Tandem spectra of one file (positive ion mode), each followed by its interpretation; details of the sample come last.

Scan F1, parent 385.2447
msms = [(86.096, 9, "C5H12N+"), (127.085, 7, "C6H11N2O+"), (129.100, 3), (155.081, 20, "C7H11N2O2+"), (156.084, 2), (169.131, 5), (171.121, 2), (197.126, 2), (215.139, 100, "C10H19N2O3+"), (216.144, 11), (226.153, 4), (240.165, 2), (255.132, 2), (268.169, 2), (272.161, 41), (273.166, 4), (339.240, 3), (341.123, 3), (385.244, 13, "C18H33N4O5+ (precursor)")]
ID: Likely formula C18H32N4O5 ([M+H]+, ion C18H33N4O5+). Eluted at 2.4 min.
Chance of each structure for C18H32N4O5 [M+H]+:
  0.11 CCC(C)C(N)C(=O)NCC(=O)N1CCCC1C(=O)NC(C(=O)O)C(C)C (in silico)
  0.11 CC(C)CC(N)C(=O)NCC(=O)N1CCCC1C(=O)NC(C(=O)O)C(C)C (in silico)
  0.78 something else

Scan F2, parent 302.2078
msms = [(75.054, 4, "C2H7N2O+"), (86.096, 70, "C5H12N+"), (87.100, 6), (98.096, 2), (102.095, 3), (122.104, 2), (123.118, 4), (132.102, 15, "C6H14NO2+"), (143.117, 100, "C7H15N2O+"), (144.122, 2), (145.046, 2), (171.114, 24), (193.139, 13), (202.108, 2)]
ID: Likely formula C14H27N3O4 ([M+H]+, ion C14H28N3O4+). Eluted at 2.4 min.
Chance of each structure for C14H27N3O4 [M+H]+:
  0.17 Gly-Ile-Ile, CCC(C)C(NC(=O)C(NC(=O)CN)C(C)CC)C(=O)O
  0.05 Gly-Leu-Ile, CCC(C)C(NC(=O)C(CC(C)C)NC(=O)CN)C(=O)O
  0.04 Gly-Ile-Leu, CCC(C)C(NC(=O)CN)C(=O)NC(CC(C)C)C(=O)O
  0.74 something else

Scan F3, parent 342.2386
msms = [(86.097, 14, "C5H12N+"), (183.150, 8, "C10H19N2O+"), (211.144, 11, "C11H19N2O2+"), (229.155, 100, "C11H21N2O3+"), (230.156, 7), (342.238, 22, "C17H32N3O4+ (precursor)")]
ID: diprotin A, CCC(C)C(N)C(=O)N1CCCC1C(=O)NC(C(=O)O)C(C)CC or a close isomer (C17H31N3O4, [M+H]+). Likely class: Carboxylic acids and derivatives. Eluted at 2.4 min.
Chance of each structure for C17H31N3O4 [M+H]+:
  0.20 diprotin A, CCC(C)C(N)C(=O)N1CCCC1C(=O)NC(C(=O)O)C(C)CC
  0.07 Leu-Pro-Ile, CCC(C)C(NC(=O)C1CCCN1C(=O)C(N)CC(C)C)C(=O)O
  0.06 Ile-Pro-Leu, CCC(C)C(N)C(=O)N1CCCC1C(=O)NC(CC(C)C)C(=O)O
  0.05 Leu-Pro-Leu, CC(C)CC(N)C(=O)N1CCCC1C(=O)NC(CC(C)C)C(=O)O
  0.62 something else

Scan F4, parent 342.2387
msms = [(86.096, 16, "C5H12N+"), (183.149, 29, "C10H19N2O+"), (184.150, 4), (211.143, 18, "C11H19N2O2+"), (229.154, 100, "C11H21N2O3+"), (230.158, 6), (231.164, 2), (245.186, 7, "C12H25N2O3+"), (323.168, 2), (342.238, 26, "C17H32N3O4+ (precursor)")]
ID: diprotin A, CCC(C)C(N)C(=O)N1CCCC1C(=O)NC(C(=O)O)C(C)CC or a close isomer (C17H31N3O4, [M+H]+). Eluted at 2.5 min.
Chance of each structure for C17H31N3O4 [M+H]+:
  0.20 diprotin A, CCC(C)C(N)C(=O)N1CCCC1C(=O)NC(C(=O)O)C(C)CC
  0.07 Leu-Pro-Ile, CCC(C)C(NC(=O)C1CCCN1C(=O)C(N)CC(C)C)C(=O)O
  0.06 Ile-Pro-Leu, CCC(C)C(N)C(=O)N1CCCC1C(=O)NC(CC(C)C)C(=O)O
  0.05 Leu-Pro-Leu, CC(C)CC(N)C(=O)N1CCCC1C(=O)NC(CC(C)C)C(=O)O
  0.62 something else

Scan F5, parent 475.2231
msms = [(86.096, 10, "C5H12N+"), (104.052, 3), (129.099, 2), (153.061, 5), (157.102, 2), (171.078, 13, "C10H9N3+•"), (181.084, 2), (183.151, 4), (195.115, 2), (207.061, 2), (219.077, 11, "C11H11N2O3+"), (229.064, 2), (229.155, 100, "C11H21N2O3+"), (230.156, 9), (247.074, 4), (262.120, 2), (302.177, 3), (344.127, 3), (344.159, 2), (459.299, 2), (475.220, 2, "C20H35N4O7S+ (precursor)")]
ID: Likely formula C20H34N4O7S ([M+H]+, ion C20H35N4O7S+). Eluted at 2.5 min.
Chance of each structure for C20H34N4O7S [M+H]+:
  0.12 CCC(C)C(NC(=O)C1CCCN1C(=O)C(CCSC)NC(=O)C(N)CC(=O)O)C(=O)O (in silico)
  0.04 CSCCC(NC(=O)C(N)CC(=O)O)C(=O)N1CCCC1C(=O)NC(CC(C)C)C(=O)O (in silico)
  0.84 something else

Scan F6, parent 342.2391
msms = [(84.044, 8, "C4H6NO+"), (86.096, 100, "C5H12N+"), (116.070, 10, "C5H10NO2+"), (125.105, 7), (129.084, 6), (133.059, 23, "C4H9N2O3+"), (141.104, 7), (169.122, 7, "C10H17O2+"), (183.148, 84, "C10H19N2O+"), (185.162, 16), (201.125, 7), (211.142, 24, "C11H19N2O2+"), (212.148, 8), (213.088, 28, "C9H13N2O4+"), (213.158, 7, "C11H21N2O2+"), (214.147, 16, "C14H18N2+•"), (215.138, 19, "C10H19N2O3+"), (218.140, 6), (220.136, 10), (229.152, 95), (229.207, 6), (230.112, 15, "C9H16N3O4+"), (231.110, 10), (231.169, 12, "C11H23N2O3+"), (243.136, 56), (245.189, 18, "C15H23N3+•"), (292.053, 8), (342.237, 34, "C17H32N3O4+ (precursor)")]
ID: Likely formula C17H31N3O4 ([M+H]+, ion C17H32N3O4+). Eluted at 2.5 min.
Chance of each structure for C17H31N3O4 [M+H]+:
  0.15 diprotin A, CCC(C)C(N)C(=O)N1CCCC1C(=O)NC(C(=O)O)C(C)CC
  0.05 Pro-Ile-Ile, CCC(C)C(NC(=O)C(NC(=O)C1CCCN1)C(C)CC)C(=O)O
  0.80 something else

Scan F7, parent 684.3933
msms = [(86.096, 15, "C5H12N+"), (133.062, 2), (213.085, 3), (215.137, 26), (216.144, 3), (230.113, 100), (231.116, 9), (243.134, 33), (244.138, 5), (329.180, 5), (356.218, 24), (357.220, 5), (427.291, 8), (428.297, 2), (455.287, 31), (456.289, 8), (681.327, 3), (684.392, 17, "C31H54N7O10+ (precursor)")]
ID: Likely formula C31H53N7O10 ([M+H]+, ion C31H54N7O10+). Likely class: Carboxylic acids and derivatives. Eluted at 2.5 min.

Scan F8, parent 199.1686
msms = [(111.115, 100, "C8H15+"), (127.006, 9), (145.016, 8), (149.128, 9), (158.960, 5), (174.974, 10), (180.002, 7), (188.026, 7), (189.951, 8), (199.167, 10, "C12H23O2+ (precursor)")]
ID: Likely formula C12H22O2 ([M+H]+, ion C12H23O2+). Eluted at 3.9 min.

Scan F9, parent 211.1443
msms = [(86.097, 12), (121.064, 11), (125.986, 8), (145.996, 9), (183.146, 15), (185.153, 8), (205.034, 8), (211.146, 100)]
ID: No annotation. Eluted at 5.0 min.

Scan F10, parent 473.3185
msms = [(89.013, 3), (95.050, 4), (155.028, 3), (173.025, 4), (183.104, 3), (209.008, 4), (249.068, 56), (250.074, 8), (251.915, 4), (259.084, 3), (284.818, 12), (285.815, 4), (305.091, 4), (305.132, 22), (306.090, 3), (306.138, 8), (307.116, 3), (361.194, 99, "C21H30O3P+"), (362.197, 15), (363.205, 3), (388.676, 3), (391.729, 3), (416.981, 3), (417.257, 100, "C25H38O3P+"), (418.263, 34), (419.266, 7), (419.695, 4), (473.320, 20, "C29H46O3P+ (precursor)")]
ID: Likely formula C29H45O3P ([M+H]+, ion C29H46O3P+). Likely class: Benzene and substituted derivatives. Eluted at 7.6 min.
Chance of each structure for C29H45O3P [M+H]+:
  0.25 CC(C)(C)c1ccc(OP(C)(=O)Oc2ccc(C(C)(C)C)cc2C(C)(C)C)c(C(C)(C)C)c1
  0.14 bis(2,4-ditert-butylphenyl) methyl phosphite, COP(Oc1ccc(C(C)(C)C)cc1C(C)(C)C)Oc1ccc(C(C)(C)C)cc1C(C)(C)C
  0.11 Cc1cc(C(C)(C)C)c(OP(O)Oc2ccc(C(C)(C)C)cc2C(C)(C)C)c(C(C)(C)C)c1
  0.50 something else

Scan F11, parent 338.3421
msms = [(81.071, 7, "C6H9+"), (83.085, 17, "C6H11+"), (95.086, 10, "C7H11+"), (97.101, 18, "C7H13+"), (100.076, 6, "C5H10NO+"), (107.085, 4, "C8H11+"), (109.101, 6, "C8H13+"), (111.119, 11), (114.091, 9, "C6H12NO+"), (121.101, 5, "C9H13+"), (123.116, 5, "C9H15+"), (125.094, 5), (128.107, 5, "C7H14NO+"), (135.119, 4), (142.122, 13, "C8H16NO+"), (149.132, 8, "C11H17+"), (170.156, 11), (177.160, 5), (181.156, 4), (184.173, 5), (191.176, 5), (212.202, 10, "C13H26NO+"), (226.220, 4), (254.249, 4, "C16H32NO+"), (303.302, 22, "C22H39+"), (304.307, 6), (321.316, 30, "C22H41O+"), (338.342, 100, "C22H44NO+ (precursor)")]
ID: Likely formula C22H43NO ([M+H]+, ion C22H44NO+). Likely class: Fatty Acyls. Eluted at 7.8 min.

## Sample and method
Species named by the depositors: Homo sapiens
Acquired on: maXis
Sample metadata: strain: Paenibacillus barengoltzii CC33 002B; extract: SPE, 100% methanol elution; method: C18 reverse phase, positive ESI, maXis Impact HD; material: culture supernatant; setting: aerobic; medium: reinforced clostridial medium
Title: HMP cultures full set
Repository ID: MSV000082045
